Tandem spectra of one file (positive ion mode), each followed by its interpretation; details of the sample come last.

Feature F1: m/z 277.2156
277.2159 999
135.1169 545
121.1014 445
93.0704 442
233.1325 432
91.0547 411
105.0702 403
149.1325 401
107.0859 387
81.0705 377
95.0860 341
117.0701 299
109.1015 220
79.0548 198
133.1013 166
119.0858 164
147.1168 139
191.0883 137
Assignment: Level 4: C18H29O2+. It comes off at 4.1 min.

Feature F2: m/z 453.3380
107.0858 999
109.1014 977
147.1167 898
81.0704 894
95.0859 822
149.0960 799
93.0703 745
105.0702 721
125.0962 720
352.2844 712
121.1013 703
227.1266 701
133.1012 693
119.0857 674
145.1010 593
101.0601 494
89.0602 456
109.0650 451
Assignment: The ion is C30H45O3+. Class: Prenol lipids. (p = 0.99). It comes off at 4.1 min.

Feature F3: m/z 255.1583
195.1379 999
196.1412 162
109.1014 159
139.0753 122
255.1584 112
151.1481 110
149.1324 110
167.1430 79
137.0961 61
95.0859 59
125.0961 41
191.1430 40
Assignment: Likely formula C14H22O4 ([M+H]+, ion C14H23O4+). (p = 0.90). It comes off at 4.2 min.

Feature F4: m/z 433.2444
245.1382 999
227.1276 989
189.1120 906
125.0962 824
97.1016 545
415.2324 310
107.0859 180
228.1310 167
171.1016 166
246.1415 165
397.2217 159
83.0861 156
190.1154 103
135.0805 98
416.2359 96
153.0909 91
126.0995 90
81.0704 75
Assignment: Best ion formula, uncertain: C21H37O9+. It comes off at 4.0 min.

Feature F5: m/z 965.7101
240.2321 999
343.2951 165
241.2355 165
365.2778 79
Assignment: No confident match or formula. It comes off at 4.3 min.

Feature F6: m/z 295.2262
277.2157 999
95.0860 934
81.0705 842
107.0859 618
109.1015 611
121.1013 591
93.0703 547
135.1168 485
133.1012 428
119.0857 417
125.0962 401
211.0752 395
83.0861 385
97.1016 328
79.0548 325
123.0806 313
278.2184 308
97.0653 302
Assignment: The ion is C18H31O3+. (p = 1.00). It comes off at 4.4 min.

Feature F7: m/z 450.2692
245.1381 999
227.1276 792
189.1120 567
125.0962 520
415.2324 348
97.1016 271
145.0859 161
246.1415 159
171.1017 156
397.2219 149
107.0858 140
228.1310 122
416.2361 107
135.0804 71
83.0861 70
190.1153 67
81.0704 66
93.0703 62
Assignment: Best ion formula, uncertain: C21H40NO9+. It comes off at 4.0 min.

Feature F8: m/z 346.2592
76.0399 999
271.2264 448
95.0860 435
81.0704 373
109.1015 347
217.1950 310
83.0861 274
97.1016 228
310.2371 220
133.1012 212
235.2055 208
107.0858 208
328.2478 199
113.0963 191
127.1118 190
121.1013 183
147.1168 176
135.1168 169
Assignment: Likely formula C18H35NO5 ([M+H]+, ion C18H36NO5+). Class: Carboxylic acids and derivatives. (p = 0.99). It comes off at 4.1 min.

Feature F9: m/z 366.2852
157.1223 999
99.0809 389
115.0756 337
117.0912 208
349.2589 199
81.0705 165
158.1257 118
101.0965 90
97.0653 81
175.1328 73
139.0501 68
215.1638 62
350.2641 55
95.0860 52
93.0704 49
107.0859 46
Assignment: Likely formula C18H36O6 ([M+NH4]+, ion C18H40NO6+). (p = 0.92). It comes off at 4.2 min.
Possible structures for C18H36O6 [M+NH4]+ (probability): CC1COC(C)COC(C)COC(C)COC(C)COC(C)CO1: 7%; 1,5,9,13,17,21-hexaoxacyclotetracosane, C1COCCCOCCCOCCCOCCCOCCCOC1: 4%; C=CCOCC(C)OCC(C)OCC(C)OCC(C)OCC(C)O: 4%; other: 85%

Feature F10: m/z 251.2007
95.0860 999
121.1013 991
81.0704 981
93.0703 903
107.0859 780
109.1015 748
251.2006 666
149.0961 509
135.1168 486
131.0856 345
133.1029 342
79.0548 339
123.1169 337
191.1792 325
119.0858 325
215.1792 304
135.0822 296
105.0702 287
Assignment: The ion is C16H27O2+. (p = 1.00). It comes off at 4.1 min.

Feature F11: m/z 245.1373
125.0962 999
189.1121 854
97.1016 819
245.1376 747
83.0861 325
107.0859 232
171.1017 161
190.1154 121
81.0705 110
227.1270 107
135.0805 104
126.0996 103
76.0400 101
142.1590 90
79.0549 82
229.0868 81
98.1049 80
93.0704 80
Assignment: The ion is C12H21O5+. Possibly formed in the source. (p = 0.99) Co-elutes with F7, which gives this ion as a fragment: possibly formed in the source. It comes off at 4.0 min.

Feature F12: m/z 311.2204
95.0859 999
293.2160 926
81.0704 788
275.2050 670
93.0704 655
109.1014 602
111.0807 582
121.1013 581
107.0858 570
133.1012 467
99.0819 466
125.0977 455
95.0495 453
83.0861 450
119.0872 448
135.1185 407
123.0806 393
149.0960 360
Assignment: The ion is C18H31O4+. (p = 1.00). It comes off at 4.2 min.

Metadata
Sample origin: Homo sapiens
Instrument: Q Exactive
Study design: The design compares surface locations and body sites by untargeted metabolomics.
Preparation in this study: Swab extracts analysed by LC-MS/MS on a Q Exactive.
Area: right
Material: skin swab
Data set: MS Human habitat Group 3
Accession: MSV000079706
